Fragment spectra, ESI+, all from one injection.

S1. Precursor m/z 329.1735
strong (>30%): 173.0922 207.1160 [C16H15+ (loss of C4H10O4)] 265.1568 [C19H21O+ (loss of CH2O2 + H2O)] 267.1718 [C19H23O+ (loss of CH2O3)] 283.1689 [C19H23O2+ (loss of CH2O2)] 311.1620 [C20H23O3+ (loss of H2O)] 329.1732 [precursor]
medium (5-30%): 167.0855 [C13H11+ (loss of C7H14O4)] 178.0771 193.0979 208.1212 219.1147 [C17H15+ (loss of C3H10O4)] 237.1302 266.1571 284.1807 295.1616 313.1779 327.1222
ID: The ion is C20H25O4+. RT 162 s.

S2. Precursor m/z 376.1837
strong (>30%): 376.1814 [precursor]
medium (5-30%): 86.0982 125.0950 [C8H13O+] 129.1027 [C6H13N2O+] 131.0481 [C9H7O+] 213.1208 216.0285 244.1323 261.1608 [C15H21N2O2+ (loss of C2H6NNaO3)] 279.1309 281.1423 297.1400 [C12H22N2NaO5+ (loss of C5H5N)] 305.1666 347.1023 348.1869 [C16H27N3NaO4+ (loss of CO)] 360.1797 374.0999 374.2263
ID: Ion C17H27N3NaO5+, likely [M+Na]+ of C17H27N3O5; structure open. This ion alone may not settle the call. RT 164 s.

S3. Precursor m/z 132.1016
strong (>30%): 86.0972 [C5H12N+ (loss of CH2O2)] 132.1017 [precursor]
medium (5-30%): 86.0710 113.9515 115.9615 125.0322
ID: Ion C6H14NO2+, likely [M+H]+ of C6H13NO2; structure open. RT 144 s.
Ranked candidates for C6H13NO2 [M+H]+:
- 0.30 Isoleucine, CCC(C)C(N)C(=O)O
- 0.05 Leucine, CC(C)CC(N)C(=O)O
- 0.65 other

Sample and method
Species: Mus musculus
Acquired on: maXis
Preparation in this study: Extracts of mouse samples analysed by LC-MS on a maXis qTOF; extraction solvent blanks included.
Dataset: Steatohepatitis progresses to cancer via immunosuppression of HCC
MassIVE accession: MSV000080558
